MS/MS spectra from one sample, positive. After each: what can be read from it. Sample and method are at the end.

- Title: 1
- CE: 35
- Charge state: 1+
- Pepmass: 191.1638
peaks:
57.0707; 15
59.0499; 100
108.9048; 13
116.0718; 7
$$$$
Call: C10H23O3+; most likely C10H22O3 as [M+H]+. No structure assigned. Likely class: Organooxygen compounds. Confidence 0.99. Retention 1499 s.
Annotated peaks: 59.0499 C3H7O+ | 57.0707 C4H9+
Possible structures for C10H22O3 [M+H]+ (probability): 1-(1-butoxypropan-2-yloxy)propan-2-ol, CCCCOCC(C)OCC(C)O (19%) | 2-(2-butoxypropoxy)propan-1-ol, CCCCOC(C)COC(C)CO (3%) | not listed (78%)

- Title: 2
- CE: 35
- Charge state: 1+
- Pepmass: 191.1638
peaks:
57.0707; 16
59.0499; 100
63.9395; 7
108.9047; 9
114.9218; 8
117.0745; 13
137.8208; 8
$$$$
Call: C10H23O3+; most likely C10H22O3 as [M+H]+. No structure assigned. Likely class: Organooxygen compounds. Confidence 0.98. Retention 1599 s.
Annotated peaks: 59.0499 C3H7O+ | 57.0707 C4H9+
Possible structures for C10H22O3 [M+H]+ (probability): 1-(1-butoxypropan-2-yloxy)propan-2-ol, CCCCOCC(C)OCC(C)O (19%) | 2-(2-butoxypropoxy)propan-1-ol, CCCCOC(C)COC(C)CO (3%) | not listed (78%)

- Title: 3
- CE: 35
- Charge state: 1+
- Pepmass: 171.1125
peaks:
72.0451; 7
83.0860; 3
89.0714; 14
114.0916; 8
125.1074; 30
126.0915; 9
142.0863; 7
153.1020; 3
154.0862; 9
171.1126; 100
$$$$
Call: Ion formula C8H15N2O2+; adduct and structure open. Confidence 0.99. Retention 1603 s.
Annotated peaks: 171.1126 precursor | 154.0862 C8H12NO2+ loss of NH3 | 153.1020 C8H13N2O+ loss of H2O | 142.0863 C7H12NO2+ loss of CH3N | 126.0915 C7H12NO+ loss of CH3NO | 125.1074 C7H13N2+ loss of CH2O2 | 114.0916 C6H12NO+ loss of C2H3NO | 89.0714 C3H9N2O+ loss of C5H6O | 83.0860 C6H11+ loss of C2H4N2O2 | 72.0451 C3H6NO+ loss of C5H9NO
Possible structures for C8H14N2O2 [M+H]+ (probability): 1,5-diazecane-2,6-dione, O=C1CCCCNC(=O)CCN1 (10%) | not listed (90%)

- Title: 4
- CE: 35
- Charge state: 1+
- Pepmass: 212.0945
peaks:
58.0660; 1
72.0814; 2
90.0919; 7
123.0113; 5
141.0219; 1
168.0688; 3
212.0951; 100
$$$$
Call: Ion formula C7H18NO4S+; adduct and structure open. Likely class: Organic sulfonic acids and derivatives. Confidence 1.00. Retention 1535 s.
Annotated peaks: 212.0951 precursor | 168.0688 C5H14NO3S+ loss of C2H4O | 141.0219 C3H9O4S+ loss of C4H9N | 123.0113 C3H7O3S+ loss of C4H11NO | 90.0919 C4H12NO+ | 72.0814 C4H10N+ | 58.0660 C3H8N+

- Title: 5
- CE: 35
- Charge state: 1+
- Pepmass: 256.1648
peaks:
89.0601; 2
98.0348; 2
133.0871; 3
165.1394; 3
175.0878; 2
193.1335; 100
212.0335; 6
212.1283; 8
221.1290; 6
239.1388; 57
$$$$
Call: C12H22N3O3+; most likely C12H18N2O3 as [M+NH4]+. No structure assigned. Confidence 0.94. Retention 1564 s.
Annotated peaks: 239.1388 C12H19N2O3+ loss of NH3 | 221.1290 C12H17N2O2+ loss of H2O + NH3 | 212.1283 C11H18NO3+ loss of CH4N2 | 193.1335 C11H17N2O+ loss of CH5NO2

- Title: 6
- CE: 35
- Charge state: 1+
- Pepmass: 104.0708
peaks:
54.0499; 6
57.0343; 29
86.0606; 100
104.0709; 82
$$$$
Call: Ion formula C4H10NO2+; adduct and structure open. Confidence 0.91. Retention 1532 s.
Annotated peaks: 104.0709 precursor | 86.0606 C4H8NO+ loss of H2O | 57.0343 C3H5O+ loss of CH5NO
Possible structures for C4H9NO2 [M+H]+ (probability): HBA, CC(O)CC(N)=O (12%) | 3-aminoisobutanoic acid, CC(CN)C(=O)O (8%) | 3-amino-2-hydroxybutanal, CC(N)C(O)C=O (6%) | not listed (74%)

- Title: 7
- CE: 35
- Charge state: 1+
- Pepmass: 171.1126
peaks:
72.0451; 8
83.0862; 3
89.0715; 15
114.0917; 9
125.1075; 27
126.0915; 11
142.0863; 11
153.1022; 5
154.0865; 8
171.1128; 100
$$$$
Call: Ion formula C8H15N2O2+; adduct and structure open. Confidence 0.99. Retention 1507 s.
Annotated peaks: 171.1128 precursor | 154.0865 C8H12NO2+ loss of NH3 | 153.1022 C8H13N2O+ loss of H2O | 142.0863 C7H12NO2+ loss of CH3N | 126.0915 C7H12NO+ loss of CH3NO | 125.1075 C7H13N2+ loss of CH2O2 | 114.0917 C6H12NO+ loss of C2H3NO | 89.0715 C3H9N2O+ loss of C5H6O | 83.0862 C6H11+ loss of C2H4N2O2 | 72.0451 C3H6NO+ loss of C5H9NO
Possible structures for C8H14N2O2 [M+H]+ (probability): 1,5-diazecane-2,6-dione, O=C1CCCCNC(=O)CCN1 (10%) | not listed (90%)

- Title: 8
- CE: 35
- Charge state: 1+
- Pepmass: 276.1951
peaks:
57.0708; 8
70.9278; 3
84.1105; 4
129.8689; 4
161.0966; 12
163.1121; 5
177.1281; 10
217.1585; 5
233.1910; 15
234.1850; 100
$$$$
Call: Ion formula C17H26NO2+; adduct and structure open. Confidence 0.99. Retention 1496 s.
Annotated peaks: 234.1850 C15H24NO+ loss of C2H2O | 233.1910 C16H25O+ loss of HNCO | 217.1585 C15H21O+ loss of C2H5NO | 177.1281 C12H17O+ loss of C5H9NO | 163.1121 C11H15O+ | 161.0966 C11H13O+ | 57.0708 C4H9+

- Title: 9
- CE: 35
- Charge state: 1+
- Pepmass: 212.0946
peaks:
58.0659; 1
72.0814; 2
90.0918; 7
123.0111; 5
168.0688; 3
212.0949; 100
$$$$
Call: Ion formula C7H18NO4S+; adduct and structure open. Likely class: Organic sulfonic acids and derivatives. Confidence 1.00. Retention 1511 s.
Annotated peaks: 212.0949 precursor | 168.0688 C5H14NO3S+ loss of C2H4O | 123.0111 C3H7O3S+ loss of C4H11NO | 90.0918 C4H12NO+ | 72.0814 C4H10N+ | 58.0659 C3H8N+

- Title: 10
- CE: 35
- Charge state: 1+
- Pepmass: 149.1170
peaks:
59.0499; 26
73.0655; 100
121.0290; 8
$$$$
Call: C7H17O3+; most likely C7H16O3 as [M+H]+. No structure assigned. Likely class: Organooxygen compounds. Confidence 0.98. Retention 1596 s.
Annotated peaks: 73.0655 C4H9O+ loss of C3H8O2 | 59.0499 C3H7O+ loss of C4H10O2
Possible structures for C7H16O3 [M+H]+ (probability): 1-(1-methoxypropan-2-yloxy)propan-2-ol, COCC(C)OCC(C)O (21%) | 2-(2-methoxypropoxy)propan-1-ol, COC(C)COC(C)CO (3%) | not listed (76%)

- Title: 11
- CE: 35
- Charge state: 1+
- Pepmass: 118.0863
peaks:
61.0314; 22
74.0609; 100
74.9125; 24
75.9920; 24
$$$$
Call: Ion formula C5H12NO2+; adduct and structure open. Confidence 1.00. Retention 1585 s.
Annotated peaks: 74.0609 C3H8NO+ loss of C2H4O

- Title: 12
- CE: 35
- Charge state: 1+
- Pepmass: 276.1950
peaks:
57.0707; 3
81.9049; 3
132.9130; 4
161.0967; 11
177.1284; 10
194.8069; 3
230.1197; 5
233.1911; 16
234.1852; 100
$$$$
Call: Ion formula C17H26NO2+; adduct and structure open. Confidence 0.93. Retention 1557 s.
Annotated peaks: 234.1852 C15H24NO+ loss of C2H2O | 233.1911 C16H25O+ loss of HNCO | 177.1284 C12H17O+ loss of C5H9NO | 161.0967 C11H13O+

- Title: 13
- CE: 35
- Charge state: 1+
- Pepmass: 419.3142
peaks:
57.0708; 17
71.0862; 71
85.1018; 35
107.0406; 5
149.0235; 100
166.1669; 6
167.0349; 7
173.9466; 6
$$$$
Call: The ion is best explained as C26H43O4+. Retention 1525 s.
Annotated peaks: 167.0349 C8H7O4+ | 149.0235 C8H5O3+ | 85.1018 C6H13+ | 71.0862 C5H11+ | 57.0708 C4H9+

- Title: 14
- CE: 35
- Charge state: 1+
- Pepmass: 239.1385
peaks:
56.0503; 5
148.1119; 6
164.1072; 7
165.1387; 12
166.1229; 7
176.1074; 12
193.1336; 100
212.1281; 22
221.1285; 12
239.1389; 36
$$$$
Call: Ion formula C12H19N2O3+; adduct and structure open. Likely class: Carboxylic acids and derivatives. Confidence 0.98. Retention 1542 s.
Annotated peaks: 239.1389 precursor | 221.1285 C12H17N2O2+ loss of H2O | 212.1281 C11H18NO3+ loss of HCN | 193.1336 C11H17N2O+ loss of CH2O2 | 176.1074 C11H14NO+ loss of CH5NO2 | 166.1229 C10H16NO+ loss of C2H3NO2 | 165.1387 C10H17N2+ loss of C2H2O3 | 164.1072 C10H14NO+ loss of C2H5NO2 | 148.1119 C10H14N+ loss of C2H5NO3 | 56.0503 C3H6N+

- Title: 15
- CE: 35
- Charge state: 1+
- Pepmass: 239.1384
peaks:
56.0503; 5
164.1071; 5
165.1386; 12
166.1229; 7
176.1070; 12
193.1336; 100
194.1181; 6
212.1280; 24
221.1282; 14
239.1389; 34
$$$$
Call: Ion formula C12H19N2O3+; adduct and structure open. Likely class: Carboxylic acids and derivatives. Confidence 0.98. Retention 1592 s.
Annotated peaks: 239.1389 precursor | 221.1282 C12H17N2O2+ loss of H2O | 212.1280 C11H18NO3+ loss of HCN | 194.1181 C11H16NO2+ loss of CH3NO | 193.1336 C11H17N2O+ loss of CH2O2 | 176.1070 C11H14NO+ loss of CH5NO2 | 166.1229 C10H16NO+ loss of C2H3NO2 | 165.1386 C10H17N2+ loss of C2H2O3 | 164.1071 C10H14NO+ loss of C2H5NO2 | 56.0503 C3H6N+

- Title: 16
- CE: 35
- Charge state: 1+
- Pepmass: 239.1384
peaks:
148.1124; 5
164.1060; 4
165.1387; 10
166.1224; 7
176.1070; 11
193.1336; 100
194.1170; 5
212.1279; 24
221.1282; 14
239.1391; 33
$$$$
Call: Ion formula C12H19N2O3+; adduct and structure open. Likely class: Carboxylic acids and derivatives. Confidence 0.98. Retention 1567 s.
Annotated peaks: 239.1391 precursor | 221.1282 C12H17N2O2+ loss of H2O | 212.1279 C11H18NO3+ loss of HCN | 194.1170 C11H16NO2+ loss of CH3NO | 193.1336 C11H17N2O+ loss of CH2O2 | 176.1070 C11H14NO+ loss of CH5NO2 | 166.1224 C10H16NO+ loss of C2H3NO2 | 165.1387 C10H17N2+ loss of C2H2O3 | 148.1124 C10H14N+ loss of C2H5NO3

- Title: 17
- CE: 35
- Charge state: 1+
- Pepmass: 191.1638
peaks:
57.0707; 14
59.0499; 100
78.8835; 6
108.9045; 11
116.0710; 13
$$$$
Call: C10H23O3+; most likely C10H22O3 as [M+H]+. No structure assigned. Likely class: Organooxygen compounds. Confidence 0.98. Retention 1550 s.
Annotated peaks: 59.0499 C3H7O+ | 57.0707 C4H9+
Possible structures for C10H22O3 [M+H]+ (probability): 1-(1-butoxypropan-2-yloxy)propan-2-ol, CCCCOCC(C)OCC(C)O (19%) | 2-(2-butoxypropoxy)propan-1-ol, CCCCOC(C)COC(C)CO (3%) | not listed (78%)

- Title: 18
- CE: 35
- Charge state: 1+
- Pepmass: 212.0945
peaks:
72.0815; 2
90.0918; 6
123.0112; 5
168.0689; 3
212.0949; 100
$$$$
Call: Ion formula C7H18NO4S+; adduct and structure open. Likely class: Organic sulfonic acids and derivatives. Confidence 1.00. Retention 1581 s.
Annotated peaks: 212.0949 precursor | 168.0689 C5H14NO3S+ loss of C2H4O | 123.0112 C3H7O3S+ loss of C4H11NO | 90.0918 C4H12NO+ | 72.0815 C4H10N+
Possible structures for C7H17NO4S [M+H]+ (probability): C[N+](C)(CCO)CCCS(=O)(=O)[O-] (30%) | not listed (70%)

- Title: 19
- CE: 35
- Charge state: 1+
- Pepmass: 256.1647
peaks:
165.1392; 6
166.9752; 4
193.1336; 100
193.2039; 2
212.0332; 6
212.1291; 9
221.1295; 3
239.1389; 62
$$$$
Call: C12H22N3O3+; most likely C12H18N2O3 as [M+NH4]+. No structure assigned. Confidence 0.94. Retention 1589 s.
Annotated peaks: 239.1389 C12H19N2O3+ loss of NH3 | 212.1291 C11H18NO3+ loss of CH4N2 | 193.1336 C11H17N2O+ loss of CH5NO2 | 165.1392 C10H17N2+ loss of C2H5NO3

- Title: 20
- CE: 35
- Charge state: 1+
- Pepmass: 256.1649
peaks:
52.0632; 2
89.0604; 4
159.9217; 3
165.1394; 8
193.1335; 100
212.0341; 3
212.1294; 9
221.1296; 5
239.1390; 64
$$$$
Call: C12H22N3O3+; most likely C12H18N2O3 as [M+NH4]+. No structure assigned. Confidence 0.94. Retention 1514 s.
Annotated peaks: 239.1390 C12H19N2O3+ loss of NH3 | 221.1296 C12H17N2O2+ loss of H2O + NH3 | 212.1294 C11H18NO3+ loss of CH4N2 | 193.1335 C11H17N2O+ loss of CH5NO2 | 165.1394 C10H17N2+ loss of C2H5NO3

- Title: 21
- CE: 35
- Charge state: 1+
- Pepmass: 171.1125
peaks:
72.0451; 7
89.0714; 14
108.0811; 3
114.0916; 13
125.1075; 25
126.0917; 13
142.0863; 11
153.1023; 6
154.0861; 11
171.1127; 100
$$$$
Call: Ion formula C8H15N2O2+; adduct and structure open. Confidence 0.99. Retention 1528 s.
Annotated peaks: 171.1127 precursor | 154.0861 C8H12NO2+ loss of NH3 | 153.1023 C8H13N2O+ loss of H2O | 142.0863 C7H12NO2+ loss of CH3N | 126.0917 C7H12NO+ loss of CH3NO | 125.1075 C7H13N2+ loss of CH2O2 | 114.0916 C6H12NO+ loss of C2H3NO | 108.0811 C7H10N+ loss of CH5NO2 | 89.0714 C3H9N2O+ loss of C5H6O | 72.0451 C3H6NO+ loss of C5H9NO
Possible structures for C8H14N2O2 [M+H]+ (probability): 1,5-diazecane-2,6-dione, O=C1CCCCNC(=O)CCN1 (10%) | not listed (90%)

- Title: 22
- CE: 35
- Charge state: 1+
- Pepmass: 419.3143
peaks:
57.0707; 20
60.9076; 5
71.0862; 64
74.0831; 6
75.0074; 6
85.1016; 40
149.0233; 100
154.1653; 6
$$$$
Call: The ion is best explained as C26H43O4+. Retention 1575 s.
Annotated peaks: 149.0233 C8H5O3+ | 85.1016 C6H13+ | 75.0074 C2H3O3+ | 71.0862 C5H11+ | 57.0707 C4H9+

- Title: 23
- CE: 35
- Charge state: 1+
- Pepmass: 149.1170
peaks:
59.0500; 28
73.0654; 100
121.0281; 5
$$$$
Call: C7H17O3+; most likely C7H16O3 as [M+H]+. No structure assigned. Likely class: Organooxygen compounds. Confidence 0.98. Retention 1521 s.
Annotated peaks: 73.0654 C4H9O+ loss of C3H8O2 | 59.0500 C3H7O+ loss of C4H10O2
Possible structures for C7H16O3 [M+H]+ (probability): 1-(1-methoxypropan-2-yloxy)propan-2-ol, COCC(C)OCC(C)O (21%) | 2-(2-methoxypropoxy)propan-1-ol, COC(C)COC(C)CO (3%) | not listed (76%)

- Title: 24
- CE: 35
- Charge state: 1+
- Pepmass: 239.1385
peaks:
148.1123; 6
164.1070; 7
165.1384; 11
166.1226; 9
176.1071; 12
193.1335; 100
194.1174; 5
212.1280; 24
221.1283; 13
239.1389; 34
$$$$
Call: Ion formula C12H19N2O3+; adduct and structure open. Likely class: Carboxylic acids and derivatives. Confidence 0.98. Retention 1492 s.
Annotated peaks: 239.1389 precursor | 221.1283 C12H17N2O2+ loss of H2O | 212.1280 C11H18NO3+ loss of HCN | 194.1174 C11H16NO2+ loss of CH3NO | 193.1335 C11H17N2O+ loss of CH2O2 | 176.1071 C11H14NO+ loss of CH5NO2 | 166.1226 C10H16NO+ loss of C2H3NO2 | 165.1384 C10H17N2+ loss of C2H2O3 | 164.1070 C10H14NO+ loss of C2H5NO2 | 148.1123 C10H14N+ loss of C2H5NO3

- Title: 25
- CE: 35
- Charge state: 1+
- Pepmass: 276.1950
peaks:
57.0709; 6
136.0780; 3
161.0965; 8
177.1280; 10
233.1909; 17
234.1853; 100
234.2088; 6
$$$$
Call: Ion formula probably C17H26NO2+. Confidence 0.63. Retention 1529 s.
Annotated peaks: 234.1853 C15H24NO+ loss of C2H2O | 233.1909 C16H25O+ loss of HNCO | 177.1280 C12H17O+ loss of C5H9NO | 161.0965 C11H13O+ | 57.0709 C4H9+

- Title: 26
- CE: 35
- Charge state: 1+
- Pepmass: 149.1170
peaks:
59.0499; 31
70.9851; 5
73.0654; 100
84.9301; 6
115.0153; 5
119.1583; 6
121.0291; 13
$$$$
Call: C7H17O3+; most likely C7H16O3 as [M+H]+. No structure assigned. Likely class: Organooxygen compounds. Confidence 0.98. Retention 1571 s.
Annotated peaks: 73.0654 C4H9O+ loss of C3H8O2 | 59.0499 C3H7O+ loss of C4H10O2
Possible structures for C7H16O3 [M+H]+ (probability): 1-(1-methoxypropan-2-yloxy)propan-2-ol, COCC(C)OCC(C)O (21%) | 2-(2-methoxypropoxy)propan-1-ol, COC(C)COC(C)CO (3%) | not listed (76%)

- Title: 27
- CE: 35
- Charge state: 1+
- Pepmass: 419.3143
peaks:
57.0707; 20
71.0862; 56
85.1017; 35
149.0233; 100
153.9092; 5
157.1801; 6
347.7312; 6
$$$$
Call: Level 4: C26H43O4+. Retention 1550 s.
Annotated peaks: 149.0233 C8H5O3+ | 85.1017 C6H13+ | 71.0862 C5H11+ | 57.0707 C4H9+

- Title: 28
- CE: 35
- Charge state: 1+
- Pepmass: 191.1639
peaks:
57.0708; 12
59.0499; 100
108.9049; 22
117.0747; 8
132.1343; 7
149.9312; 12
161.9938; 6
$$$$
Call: C10H23O3+; most likely C10H22O3 as [M+H]+. No structure assigned. Likely class: Organooxygen compounds. Confidence 0.98. Retention 1575 s.
Annotated peaks: 59.0499 C3H7O+ | 57.0708 C4H9+
Possible structures for C10H22O3 [M+H]+ (probability): 1-(1-butoxypropan-2-yloxy)propan-2-ol, CCCCOCC(C)OCC(C)O (19%) | 2-(2-butoxypropoxy)propan-1-ol, CCCCOC(C)COC(C)CO (3%) | not listed (78%)

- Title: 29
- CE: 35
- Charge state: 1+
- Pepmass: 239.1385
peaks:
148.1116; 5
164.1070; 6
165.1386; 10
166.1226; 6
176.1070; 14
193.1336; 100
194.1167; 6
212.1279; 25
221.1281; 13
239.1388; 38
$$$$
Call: Ion formula C12H19N2O3+; adduct and structure open. Likely class: Carboxylic acids and derivatives. Confidence 0.98. Retention 1517 s.
Annotated peaks: 239.1388 precursor | 221.1281 C12H17N2O2+ loss of H2O | 212.1279 C11H18NO3+ loss of HCN | 193.1336 C11H17N2O+ loss of CH2O2 | 176.1070 C11H14NO+ loss of CH5NO2 | 166.1226 C10H16NO+ loss of C2H3NO2 | 165.1386 C10H17N2+ loss of C2H2O3 | 164.1070 C10H14NO+ loss of C2H5NO2 | 148.1116 C10H14N+ loss of C2H5NO3

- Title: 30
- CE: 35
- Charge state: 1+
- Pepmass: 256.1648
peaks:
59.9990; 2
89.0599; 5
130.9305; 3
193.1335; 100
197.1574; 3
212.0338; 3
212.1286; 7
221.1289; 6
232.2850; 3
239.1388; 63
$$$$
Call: C12H22N3O3+; most likely C12H18N2O3 as [M+NH4]+. No structure assigned. Confidence 0.94. Retention 1489 s.
Annotated peaks: 239.1388 C12H19N2O3+ loss of NH3 | 221.1289 C12H17N2O2+ loss of H2O + NH3 | 212.1286 C11H18NO3+ loss of CH4N2 | 193.1335 C11H17N2O+ loss of CH5NO2

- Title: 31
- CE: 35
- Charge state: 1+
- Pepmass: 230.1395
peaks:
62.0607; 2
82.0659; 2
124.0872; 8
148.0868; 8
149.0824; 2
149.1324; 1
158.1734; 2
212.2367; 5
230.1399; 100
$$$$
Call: Ion formula C12H16N5+; adduct and structure open. Likely class: Diazines. Confidence 0.98. Retention 1514 s.
Annotated peaks: 230.1399 precursor | 149.0824 C7H9N4+ loss of C5H7N | 148.0868 C8H10N3+ loss of C4H6N2 | 124.0872 C6H10N3+ | 82.0659 C5H8N+

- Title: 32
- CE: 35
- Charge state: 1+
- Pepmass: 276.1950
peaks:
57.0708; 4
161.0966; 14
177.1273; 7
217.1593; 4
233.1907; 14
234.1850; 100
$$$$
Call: Ion formula C17H26NO2+; adduct and structure open. Confidence 0.99. Retention 1582 s.
Annotated peaks: 234.1850 C15H24NO+ loss of C2H2O | 233.1907 C16H25O+ loss of HNCO | 177.1273 C12H17O+ loss of C5H9NO | 161.0966 C11H13O+ | 57.0708 C4H9+

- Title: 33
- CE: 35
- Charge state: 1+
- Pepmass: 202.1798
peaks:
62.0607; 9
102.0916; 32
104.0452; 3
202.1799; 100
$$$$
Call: Ion formula C11H24NO2+; adduct and structure open. Confidence 0.99. Retention 1582 s.
Annotated peaks: 202.1799 precursor | 102.0916 C5H12NO+ | 62.0607 C2H8NO+
Possible structures for C11H23NO2 [M+H]+ (probability): 4-Hydroxy-1-(2-hydroxyethyl)-2,2,6,6-tetramethylpiperidine, CC1(C)CC(O)CC(C)(C)N1CCO (46%) | not listed (54%)

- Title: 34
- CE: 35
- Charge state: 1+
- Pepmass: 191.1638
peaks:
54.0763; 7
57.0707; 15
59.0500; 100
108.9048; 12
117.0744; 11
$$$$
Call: C10H23O3+; most likely C10H22O3 as [M+H]+. No structure assigned. Likely class: Organooxygen compounds. Confidence 0.99. Retention 1525 s.
Annotated peaks: 59.0500 C3H7O+ | 57.0707 C4H9+
Possible structures for C10H22O3 [M+H]+ (probability): 1-(1-butoxypropan-2-yloxy)propan-2-ol, CCCCOCC(C)OCC(C)O (19%) | 2-(2-butoxypropoxy)propan-1-ol, CCCCOC(C)COC(C)CO (3%) | not listed (78%)

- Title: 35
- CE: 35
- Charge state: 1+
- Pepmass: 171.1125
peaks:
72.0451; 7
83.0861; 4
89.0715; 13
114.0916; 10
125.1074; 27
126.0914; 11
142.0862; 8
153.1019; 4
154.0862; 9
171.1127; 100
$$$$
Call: Ion formula C8H15N2O2+; adduct and structure open. Confidence 0.99. Retention 1578 s.
Annotated peaks: 171.1127 precursor | 154.0862 C8H12NO2+ loss of NH3 | 153.1019 C8H13N2O+ loss of H2O | 142.0862 C7H12NO2+ loss of CH3N | 126.0914 C7H12NO+ loss of CH3NO | 125.1074 C7H13N2+ loss of CH2O2 | 114.0916 C6H12NO+ loss of C2H3NO | 89.0715 C3H9N2O+ loss of C5H6O | 83.0861 C6H11+ loss of C2H4N2O2 | 72.0451 C3H6NO+ loss of C5H9NO
Possible structures for C8H14N2O2 [M+H]+ (probability): 1,5-diazecane-2,6-dione, O=C1CCCCNC(=O)CCN1 (10%) | not listed (90%)

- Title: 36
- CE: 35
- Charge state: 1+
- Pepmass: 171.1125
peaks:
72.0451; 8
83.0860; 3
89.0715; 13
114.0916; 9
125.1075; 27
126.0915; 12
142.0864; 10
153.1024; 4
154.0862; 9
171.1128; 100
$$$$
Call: Ion formula C8H15N2O2+; adduct and structure open. Confidence 0.99. Retention 1553 s.
Annotated peaks: 171.1128 precursor | 154.0862 C8H12NO2+ loss of NH3 | 153.1024 C8H13N2O+ loss of H2O | 142.0864 C7H12NO2+ loss of CH3N | 126.0915 C7H12NO+ loss of CH3NO | 125.1075 C7H13N2+ loss of CH2O2 | 114.0916 C6H12NO+ loss of C2H3NO | 89.0715 C3H9N2O+ loss of C5H6O | 83.0860 C6H11+ loss of C2H4N2O2 | 72.0451 C3H6NO+ loss of C5H9NO
Possible structures for C8H14N2O2 [M+H]+ (probability): 1,5-diazecane-2,6-dione, O=C1CCCCNC(=O)CCN1 (10%) | not listed (90%)

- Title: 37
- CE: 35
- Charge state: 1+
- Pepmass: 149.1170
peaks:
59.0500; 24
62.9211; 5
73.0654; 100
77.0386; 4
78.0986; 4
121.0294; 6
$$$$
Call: C7H17O3+; most likely C7H16O3 as [M+H]+. No structure assigned. Likely class: Organooxygen compounds. Confidence 0.98. Retention 1499 s.
Annotated peaks: 73.0654 C4H9O+ loss of C3H8O2 | 59.0500 C3H7O+ loss of C4H10O2
Possible structures for C7H16O3 [M+H]+ (probability): 1-(1-methoxypropan-2-yloxy)propan-2-ol, COCC(C)OCC(C)O (21%) | 2-(2-methoxypropoxy)propan-1-ol, COC(C)COC(C)CO (3%) | not listed (76%)

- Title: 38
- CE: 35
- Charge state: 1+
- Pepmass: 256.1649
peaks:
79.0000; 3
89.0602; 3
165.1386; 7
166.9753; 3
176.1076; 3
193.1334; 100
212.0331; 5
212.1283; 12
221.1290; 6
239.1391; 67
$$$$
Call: C12H22N3O3+; most likely C12H18N2O3 as [M+NH4]+. No structure assigned. Confidence 0.94. Retention 1539 s.
Annotated peaks: 239.1391 C12H19N2O3+ loss of NH3 | 221.1290 C12H17N2O2+ loss of H2O + NH3 | 212.1283 C11H18NO3+ loss of CH4N2 | 193.1334 C11H17N2O+ loss of CH5NO2 | 165.1386 C10H17N2+ loss of C2H5NO3

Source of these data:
Organism: Mus musculus
Instrument: Thermo Q Exactive Orbitrap
Genotype: wild type dam
Time: embryonic day 10
Health: normal pregnancy (euglycemic)
Treatment: 13C-glucose infusion of dam for 3 hours
Material: fetal brain
Sample: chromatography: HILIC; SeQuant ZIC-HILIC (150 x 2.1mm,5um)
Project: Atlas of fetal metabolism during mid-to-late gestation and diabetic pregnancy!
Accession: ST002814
